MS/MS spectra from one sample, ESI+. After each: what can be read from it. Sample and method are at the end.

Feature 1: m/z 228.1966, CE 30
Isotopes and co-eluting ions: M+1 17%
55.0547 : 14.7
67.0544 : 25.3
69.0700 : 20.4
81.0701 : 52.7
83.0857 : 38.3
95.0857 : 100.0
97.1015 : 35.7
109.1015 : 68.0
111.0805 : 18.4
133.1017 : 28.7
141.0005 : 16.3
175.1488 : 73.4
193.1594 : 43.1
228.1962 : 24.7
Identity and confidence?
Composition C13H26NO2+; not identified further. Retention 192 s.
Peaks: 55.0547 = C4H7+; 67.0544 = C5H7+; 69.0700 = C5H9+; 81.0701 = C6H9+; 83.0857 = C6H11+; 95.0857 = C7H11+; 97.1015 = C7H13+; 109.1015 = C8H13+; 111.0805 = C7H11O+; 133.1017 = C10H13+ (loss of C3H13NO2); 175.1488 = C13H19+ (loss of 2 H2O + NH3); 193.1594 = C13H21O+ (loss of H2O + NH3); 228.1962 = C13H26NO2+ precursor

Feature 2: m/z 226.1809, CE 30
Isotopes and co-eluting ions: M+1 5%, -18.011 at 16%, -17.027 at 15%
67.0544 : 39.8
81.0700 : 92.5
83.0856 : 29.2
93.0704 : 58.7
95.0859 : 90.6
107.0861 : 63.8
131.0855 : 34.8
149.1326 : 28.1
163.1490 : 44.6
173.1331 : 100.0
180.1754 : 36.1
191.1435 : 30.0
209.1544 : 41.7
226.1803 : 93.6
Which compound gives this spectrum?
Composition C13H24NO2+; not identified further. Retention 192 s.
Peaks: 67.0544 = C5H7+; 81.0700 = C6H9+; 83.0856 = C6H11+; 93.0704 = C7H9+; 95.0859 = C7H11+; 107.0861 = C8H11+; 131.0855 = C10H11+ (loss of C3H13NO2); 149.1326 = C11H17+ (loss of C2H7NO2); 163.1490 = C12H19+ (loss of CH5NO2); 173.1331 = C13H17+ (loss of 2 H2O + NH3); 180.1754 = C12H22N+ (loss of CH2O2); 191.1435 = C13H19O+ (loss of H2O + NH3); 209.1544 = C13H21O2+ (loss of NH3); 226.1803 = C13H24NO2+ precursor

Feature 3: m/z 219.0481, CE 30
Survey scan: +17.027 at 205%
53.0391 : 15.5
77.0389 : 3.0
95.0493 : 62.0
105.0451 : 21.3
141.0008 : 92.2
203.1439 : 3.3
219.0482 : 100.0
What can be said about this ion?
Ion C12H11O2S+, likely [M+H]+ of C12H10O2S; structure open. Retention 192 s.
Structure candidates for C12H10O2S [M+H]+, most likely first: Diphenylsulfone, O=S(=O)(c1ccccc1)c1ccccc1, p=45%; other, p=55%
Peaks: 53.0391 = C4H5+; 95.0493 = C6H7O+; 141.0008 = C6H5O2S+ (loss of C6H6); 219.0482 = C12H11O2S+ precursor

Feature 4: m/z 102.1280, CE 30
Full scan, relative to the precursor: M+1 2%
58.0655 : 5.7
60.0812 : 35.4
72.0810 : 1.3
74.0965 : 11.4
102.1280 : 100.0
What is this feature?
Composition C6H16N+; not identified further. Retention 192 s.
Peaks: 58.0655 = C3H8N+ (loss of C3H8); 60.0812 = C3H10N+ (loss of C3H6); 74.0965 = C4H12N+ (loss of C2H4); 102.1280 = C6H16N+ precursor

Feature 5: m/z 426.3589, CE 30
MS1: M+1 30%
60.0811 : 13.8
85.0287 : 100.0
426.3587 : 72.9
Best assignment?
acylcarnitine; CAR 18:1; C25H47NO4; [M+H]+. Retention 194 s.
Peaks: 60.0811 = C3H10N+; 85.0287 = C4H5O2+; 426.3587 = C25H48NO4+ precursor

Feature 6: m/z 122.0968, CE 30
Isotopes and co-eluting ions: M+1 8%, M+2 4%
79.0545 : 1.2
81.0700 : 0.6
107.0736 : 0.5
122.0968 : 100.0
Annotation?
Composition C8H12N+; not identified further. Retention 194 s.
Peaks: 79.0545 = C6H7+ (loss of C2H5N); 81.0700 = C6H9+ (loss of C2H3N); 107.0736 = C7H9N+•; 122.0968 = C8H12N+ precursor

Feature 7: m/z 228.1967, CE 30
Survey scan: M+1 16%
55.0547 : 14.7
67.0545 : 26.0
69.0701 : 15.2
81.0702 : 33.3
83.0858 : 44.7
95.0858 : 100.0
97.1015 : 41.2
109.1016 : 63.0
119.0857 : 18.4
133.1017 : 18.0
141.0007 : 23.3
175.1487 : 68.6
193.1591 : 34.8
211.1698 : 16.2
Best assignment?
Composition C13H26NO2+; not identified further. Retention 195 s.
Peaks: 55.0547 = C4H7+; 67.0545 = C5H7+; 69.0701 = C5H9+; 81.0702 = C6H9+; 83.0858 = C6H11+; 95.0858 = C7H11+; 97.1015 = C7H13+; 109.1016 = C8H13+; 119.0857 = C9H11+; 133.1017 = C10H13+ (loss of C3H13NO2); 175.1487 = C13H19+ (loss of 2 H2O + NH3); 193.1591 = C13H21O+ (loss of H2O + NH3); 211.1698 = C13H23O2+ (loss of NH3)

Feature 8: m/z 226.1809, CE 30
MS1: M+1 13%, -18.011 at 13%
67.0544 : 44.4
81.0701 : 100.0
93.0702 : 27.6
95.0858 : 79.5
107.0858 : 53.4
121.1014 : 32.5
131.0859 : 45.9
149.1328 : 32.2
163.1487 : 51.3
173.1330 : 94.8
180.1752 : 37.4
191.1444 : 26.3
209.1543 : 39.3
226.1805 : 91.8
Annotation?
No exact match. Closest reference: Brassylic acid, O=C(O)CCCCCCCCCCCC(=O)O ([M+H-H2O]+ 227.1642), shifted by -0.9840 (+HN -O). That gives C13H24NO2+. The link is tentative. Retention 195 s.
Peaks: 81.0701 = C6H9+; 93.0702 = C7H9+; 95.0858 = C7H11+; 107.0858 = C8H11+; 121.1014 = C9H13+; 131.0859 = C10H11+ (loss of C3H13NO2); 149.1328 = C11H17+ (loss of C2H7NO2); 163.1487 = C12H19+ (loss of CH5NO2); 173.1330 = C13H17+ (loss of 2 H2O + NH3); 180.1752 = C12H22N+ (loss of CH2O2); 191.1444 = C13H19O+ (loss of H2O + NH3); 209.1543 = C13H21O2+ (loss of NH3); 226.1805 = C13H24NO2+ precursor

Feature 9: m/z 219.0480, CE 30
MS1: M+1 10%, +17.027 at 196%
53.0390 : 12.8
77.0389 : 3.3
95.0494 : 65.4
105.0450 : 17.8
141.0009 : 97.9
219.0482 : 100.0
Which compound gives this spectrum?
Ion C12H11O2S+, likely [M+H]+ of C12H10O2S; structure open. Retention 195 s.
Structure candidates for C12H10O2S [M+H]+, most likely first: Diphenylsulfone, O=S(=O)(c1ccccc1)c1ccccc1, p=45%; other, p=55%
Peaks: 53.0390 = C4H5+; 95.0494 = C6H7O+; 141.0009 = C6H5O2S+ (loss of C6H6); 219.0482 = C12H11O2S+ precursor

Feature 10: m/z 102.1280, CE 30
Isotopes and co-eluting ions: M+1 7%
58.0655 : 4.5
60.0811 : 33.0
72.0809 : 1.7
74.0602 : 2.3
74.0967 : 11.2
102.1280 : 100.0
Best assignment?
Composition C6H16N+; not identified further. Retention 196 s.
Peaks: 58.0655 = C3H8N+ (loss of C3H8); 60.0811 = C3H10N+ (loss of C3H6); 72.0809 = C4H10N+ (loss of C2H6); 74.0967 = C4H12N+ (loss of C2H4); 102.1280 = C6H16N+ precursor

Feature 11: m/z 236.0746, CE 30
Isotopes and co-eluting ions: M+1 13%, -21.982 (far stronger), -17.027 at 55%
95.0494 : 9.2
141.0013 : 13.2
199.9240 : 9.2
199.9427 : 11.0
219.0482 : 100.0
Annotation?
C12H10O2S, seen as [M+NH4]+; assigned to Diphenylsulfone, O=S(=O)(c1ccccc1)c1ccccc1. Retention 196 s.
Structure candidates for C12H10O2S [M+NH4]+, most likely first: Diphenylsulfone, O=S(=O)(c1ccccc1)c1ccccc1, p=94%; other, p=6%
Peaks: 95.0494 = C6H7O+; 141.0013 = C6H5O2S+ (*S(=O)(=O)c1ccccc1); 219.0482 = C12H11O2S+ (loss of NH3)

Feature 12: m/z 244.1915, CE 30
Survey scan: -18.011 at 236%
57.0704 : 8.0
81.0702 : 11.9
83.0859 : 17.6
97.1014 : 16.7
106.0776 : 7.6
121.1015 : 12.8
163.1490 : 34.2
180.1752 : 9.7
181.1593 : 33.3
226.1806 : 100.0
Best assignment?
Ion C13H26NO3+, likely [M+H]+ of C13H25NO3; structure open. Retention 196 s.
Structure candidates for C13H25NO3 [M+H]+, most likely first: 12-formamidododecanoic acid, O=CNCCCCCCCCCCCC(=O)O, p=16%; N-Undecanoylglycine, CCCCCCCCCCC(=O)NCC(=O)O, p=9%; 13-amino-13-oxotridecanoic acid, NC(=O)CCCCCCCCCCCC(=O)O (in silico), p=3%; other, p=72%
Peaks: 57.0704 = C4H9+; 81.0702 = C6H9+; 83.0859 = C6H11+; 97.1014 = C7H13+; 121.1015 = C9H13+; 163.1490 = C12H19+ (loss of CH7NO3); 180.1752 = C12H22N+ (loss of CH2O2 + H2O); 181.1593 = C12H21O+ (loss of CH5NO2); 226.1806 = C13H24NO2+ (loss of H2O)

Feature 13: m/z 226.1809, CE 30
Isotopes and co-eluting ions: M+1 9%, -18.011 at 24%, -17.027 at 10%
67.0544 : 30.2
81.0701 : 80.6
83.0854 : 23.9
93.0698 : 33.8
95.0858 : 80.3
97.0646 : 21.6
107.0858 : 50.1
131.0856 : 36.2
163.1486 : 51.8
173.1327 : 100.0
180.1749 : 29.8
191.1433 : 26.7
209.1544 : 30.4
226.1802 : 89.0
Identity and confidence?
Composition C13H24NO2+; not identified further. Retention 198 s.
Peaks: 67.0544 = C5H7+; 81.0701 = C6H9+; 83.0854 = C6H11+; 93.0698 = C7H9+; 95.0858 = C7H11+; 97.0646 = C6H9O+; 107.0858 = C8H11+; 131.0856 = C10H11+ (loss of C3H13NO2); 163.1486 = C12H19+ (loss of CH5NO2); 173.1327 = C13H17+ (loss of 2 H2O + NH3); 180.1749 = C12H22N+ (loss of CH2O2); 191.1433 = C13H19O+ (loss of H2O + NH3); 209.1544 = C13H21O2+ (loss of NH3); 226.1802 = C13H24NO2+ precursor

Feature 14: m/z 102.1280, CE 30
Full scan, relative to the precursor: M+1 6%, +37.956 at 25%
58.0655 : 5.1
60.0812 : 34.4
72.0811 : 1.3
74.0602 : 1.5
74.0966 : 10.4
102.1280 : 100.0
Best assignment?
Composition C6H16N+; not identified further. Retention 199 s.
Peaks: 58.0655 = C3H8N+ (loss of C3H8); 60.0812 = C3H10N+ (loss of C3H6); 74.0966 = C4H12N+ (loss of C2H4); 102.1280 = C6H16N+ precursor

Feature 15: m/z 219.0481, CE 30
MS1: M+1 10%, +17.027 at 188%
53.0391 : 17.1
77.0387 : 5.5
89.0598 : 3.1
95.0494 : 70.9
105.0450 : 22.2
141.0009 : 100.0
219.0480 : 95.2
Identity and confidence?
Composition C12H11O2S+; not identified further. Retention 199 s.
Peaks: 53.0391 = C4H5+; 77.0387 = C6H5+; 95.0494 = C6H7O+; 141.0009 = C6H5O2S+ (loss of C6H6); 219.0480 = C12H11O2S+ precursor

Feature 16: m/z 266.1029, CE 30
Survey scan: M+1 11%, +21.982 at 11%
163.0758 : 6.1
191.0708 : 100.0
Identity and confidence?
Composition C13H16NO5+; not identified further. Retention 199 s.
Peaks: 163.0758 = C10H11O2+; 191.0708 = C11H11O3+ (loss of C2H5NO2)

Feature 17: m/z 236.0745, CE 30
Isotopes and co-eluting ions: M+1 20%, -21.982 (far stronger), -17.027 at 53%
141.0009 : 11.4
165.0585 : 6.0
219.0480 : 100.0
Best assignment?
Composition C12H14NO2S+; not identified further. Retention 200 s.
Peaks: 141.0009 = C6H5O2S+ (loss of C6H9N); 219.0480 = C12H11O2S+ (loss of NH3)

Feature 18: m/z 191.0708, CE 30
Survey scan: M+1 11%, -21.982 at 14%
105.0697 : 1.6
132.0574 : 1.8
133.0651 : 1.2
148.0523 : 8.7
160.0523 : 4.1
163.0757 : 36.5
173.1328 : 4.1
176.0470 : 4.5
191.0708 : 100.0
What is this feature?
Composition C11H11O3+; not identified further. Class: Cinnamic acids and derivatives. Retention 200 s.
Peaks: 105.0697 = C8H9+ (loss of C3H2O3); 148.0523 = C9H8O2+•; 160.0523 = C10H8O2+•; 163.0757 = C10H11O2+ (loss of CO); 176.0470 = C10H8O3+•; 191.0708 = C11H11O3+ precursor

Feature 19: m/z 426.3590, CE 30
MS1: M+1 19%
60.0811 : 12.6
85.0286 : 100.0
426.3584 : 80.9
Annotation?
Lipid: CAR 18:1 (C25H47NO4, [M+H]+). The chain is known only by its carbons and double bonds. Retention 201 s.
Peaks: 60.0811 = C3H10N+; 85.0286 = C4H5O2+; 426.3584 = C25H48NO4+ precursor

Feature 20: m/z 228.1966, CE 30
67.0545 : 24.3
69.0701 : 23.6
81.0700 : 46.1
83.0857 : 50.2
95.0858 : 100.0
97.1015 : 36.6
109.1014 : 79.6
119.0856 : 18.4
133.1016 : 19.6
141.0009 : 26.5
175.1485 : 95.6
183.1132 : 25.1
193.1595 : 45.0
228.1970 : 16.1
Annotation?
Composition C13H26NO2+; not identified further. Class: Fatty Acyls. Retention 202 s.
Peaks: 67.0545 = C5H7+; 69.0701 = C5H9+; 81.0700 = C6H9+; 83.0857 = C6H11+; 95.0858 = C7H11+; 97.1015 = C7H13+; 109.1014 = C8H13+; 119.0856 = C9H11+; 133.1016 = C10H13+ (loss of C3H13NO2); 175.1485 = C13H19+ (loss of 2 H2O + NH3); 193.1595 = C13H21O+ (loss of H2O + NH3); 228.1970 = C13H26NO2+ precursor

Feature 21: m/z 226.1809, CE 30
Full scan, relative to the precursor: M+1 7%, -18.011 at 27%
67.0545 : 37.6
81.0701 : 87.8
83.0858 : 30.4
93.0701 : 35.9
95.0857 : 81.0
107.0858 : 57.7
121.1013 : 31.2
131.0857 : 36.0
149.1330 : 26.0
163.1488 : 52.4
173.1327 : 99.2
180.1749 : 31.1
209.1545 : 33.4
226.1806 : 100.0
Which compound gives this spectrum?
Composition C13H24NO2+; not identified further. Retention 202 s.
Peaks: 67.0545 = C5H7+; 81.0701 = C6H9+; 83.0858 = C6H11+; 93.0701 = C7H9+; 95.0857 = C7H11+; 107.0858 = C8H11+; 121.1013 = C9H13+; 131.0857 = C10H11+ (loss of C3H13NO2); 149.1330 = C11H17+ (loss of C2H7NO2); 163.1488 = C12H19+ (loss of CH5NO2); 173.1327 = C13H17+ (loss of 2 H2O + NH3); 180.1749 = C12H22N+ (loss of CH2O2); 209.1545 = C13H21O2+ (loss of NH3); 226.1806 = C13H24NO2+ precursor

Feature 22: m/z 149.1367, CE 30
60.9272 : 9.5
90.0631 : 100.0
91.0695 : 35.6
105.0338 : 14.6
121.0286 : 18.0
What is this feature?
Unknown. Retention 202 s.

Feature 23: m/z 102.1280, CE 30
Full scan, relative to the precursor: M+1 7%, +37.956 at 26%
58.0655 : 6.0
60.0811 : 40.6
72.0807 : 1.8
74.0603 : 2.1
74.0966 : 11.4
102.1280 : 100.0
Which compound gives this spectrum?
Composition C6H16N+; not identified further. Retention 202 s.
Peaks: 58.0655 = C3H8N+ (loss of C3H8); 60.0811 = C3H10N+ (loss of C3H6); 72.0807 = C4H10N+ (loss of C2H6); 74.0966 = C4H12N+ (loss of C2H4); 102.1280 = C6H16N+ precursor

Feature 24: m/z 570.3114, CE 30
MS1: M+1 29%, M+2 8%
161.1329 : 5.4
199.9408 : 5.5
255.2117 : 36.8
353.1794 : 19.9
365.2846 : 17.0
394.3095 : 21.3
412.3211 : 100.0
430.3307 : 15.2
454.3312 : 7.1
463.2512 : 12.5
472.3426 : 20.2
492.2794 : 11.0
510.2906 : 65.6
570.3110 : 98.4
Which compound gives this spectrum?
Ion C29H48NO8S+, likely [M+H]+ of C29H47NO8S; structure open. Class: Steroids and steroid derivatives. Retention 203 s.
Peaks: 161.1329 = C12H17+; 255.2117 = C19H27+; 353.1794 = C19H29O4S+; 365.2846 = C26H37O+; 394.3095 = C24H42O4+•; 412.3211 = C27H42NO2+; 463.2512 = C26H39O5S+; 472.3426 = C29H46NO4+ (loss of H2O4S); 492.2794 = C27H42NO5S+ (loss of C2H6O3); 510.2906 = C27H44NO6S+ (loss of C2H4O2); 570.3110 = C29H48NO8S+ precursor

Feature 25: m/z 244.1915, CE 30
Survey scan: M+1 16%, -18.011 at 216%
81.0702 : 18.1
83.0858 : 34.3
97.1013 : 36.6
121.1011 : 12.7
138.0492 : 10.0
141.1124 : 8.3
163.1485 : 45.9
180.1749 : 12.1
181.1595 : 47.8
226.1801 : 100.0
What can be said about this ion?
Ion C13H26NO3+, likely [M+H]+ of C13H25NO3; structure open. Class: Fatty Acyls. Retention 203 s.
Structure candidates for C13H25NO3 [M+H]+, most likely first: 12-formamidododecanoic acid, O=CNCCCCCCCCCCCC(=O)O, p=16%; N-Undecanoylglycine, CCCCCCCCCCC(=O)NCC(=O)O, p=9%; 13-amino-13-oxotridecanoic acid, NC(=O)CCCCCCCCCCCC(=O)O (in silico), p=3%; other, p=72%
Peaks: 81.0702 = C6H9+; 83.0858 = C6H11+; 97.1013 = C7H13+; 121.1011 = C9H13+; 163.1485 = C12H19+ (loss of CH7NO3); 180.1749 = C12H22N+ (loss of CH2O2 + H2O); 181.1595 = C12H21O+ (loss of CH5NO2); 226.1801 = C13H24NO2+ (loss of H2O)

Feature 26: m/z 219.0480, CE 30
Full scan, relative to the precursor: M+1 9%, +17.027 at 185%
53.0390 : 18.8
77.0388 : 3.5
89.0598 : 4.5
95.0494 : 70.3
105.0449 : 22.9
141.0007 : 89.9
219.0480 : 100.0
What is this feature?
Ion C12H11O2S+, likely [M+H]+ of C12H10O2S; structure open. Retention 204 s.
Structure candidates for C12H10O2S [M+H]+, most likely first: Diphenylsulfone, O=S(=O)(c1ccccc1)c1ccccc1, p=45%; other, p=55%
Peaks: 53.0390 = C4H5+; 95.0494 = C6H7O+; 141.0007 = C6H5O2S+ (loss of C6H6); 219.0480 = C12H11O2S+ precursor

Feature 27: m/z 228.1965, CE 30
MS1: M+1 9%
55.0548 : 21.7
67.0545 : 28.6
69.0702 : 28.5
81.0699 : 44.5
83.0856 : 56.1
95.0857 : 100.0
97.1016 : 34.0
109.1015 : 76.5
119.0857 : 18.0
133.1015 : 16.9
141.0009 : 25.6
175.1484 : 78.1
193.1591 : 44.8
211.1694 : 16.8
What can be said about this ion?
Composition C13H26NO2+; not identified further. Retention 205 s.
Peaks: 55.0548 = C4H7+; 67.0545 = C5H7+; 69.0702 = C5H9+; 81.0699 = C6H9+; 83.0856 = C6H11+; 95.0857 = C7H11+; 97.1016 = C7H13+; 109.1015 = C8H13+; 119.0857 = C9H11+; 133.1015 = C10H13+ (loss of C3H13NO2); 175.1484 = C13H19+ (loss of 2 H2O + NH3); 193.1591 = C13H21O+ (loss of H2O + NH3); 211.1694 = C13H23O2+ (loss of NH3)

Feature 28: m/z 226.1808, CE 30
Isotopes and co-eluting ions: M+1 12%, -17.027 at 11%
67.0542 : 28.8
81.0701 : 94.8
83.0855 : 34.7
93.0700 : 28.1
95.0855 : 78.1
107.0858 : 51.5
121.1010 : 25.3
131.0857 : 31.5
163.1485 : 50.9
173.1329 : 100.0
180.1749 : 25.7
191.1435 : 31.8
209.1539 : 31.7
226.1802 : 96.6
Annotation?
Composition C13H24NO2+; not identified further. Retention 205 s.
Peaks: 67.0542 = C5H7+; 81.0701 = C6H9+; 83.0855 = C6H11+; 93.0700 = C7H9+; 95.0855 = C7H11+; 107.0858 = C8H11+; 121.1010 = C9H13+; 131.0857 = C10H11+ (loss of C3H13NO2); 163.1485 = C12H19+ (loss of CH5NO2); 173.1329 = C13H17+ (loss of 2 H2O + NH3); 180.1749 = C12H22N+ (loss of CH2O2); 191.1435 = C13H19O+ (loss of H2O + NH3); 209.1539 = C13H21O2+ (loss of NH3); 226.1802 = C13H24NO2+ precursor

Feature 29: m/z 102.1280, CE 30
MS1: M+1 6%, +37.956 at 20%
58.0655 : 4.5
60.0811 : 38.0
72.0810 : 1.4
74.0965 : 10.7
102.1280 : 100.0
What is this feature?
Composition C6H16N+; not identified further. Class: Organonitrogen compounds. Retention 206 s.
Peaks: 58.0655 = C3H8N+ (loss of C3H8); 60.0811 = C3H10N+ (loss of C3H6); 74.0965 = C4H12N+ (loss of C2H4); 102.1280 = C6H16N+ precursor

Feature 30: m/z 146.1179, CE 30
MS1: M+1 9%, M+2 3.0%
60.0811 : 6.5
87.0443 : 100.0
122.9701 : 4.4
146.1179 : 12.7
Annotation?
Composition C7H16NO2+; not identified further. Retention 206 s.
Peaks: 60.0811 = C3H10N+ (loss of C4H6O2); 87.0443 = C4H7O2+ (loss of C3H9N); 146.1179 = C7H16NO2+ precursor

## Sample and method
Instrument: Thermo Q Exactive Plus Orbitrap
Sample: run type: pooled QC; method: HILIC, positive mode; material: Jejunum
Study: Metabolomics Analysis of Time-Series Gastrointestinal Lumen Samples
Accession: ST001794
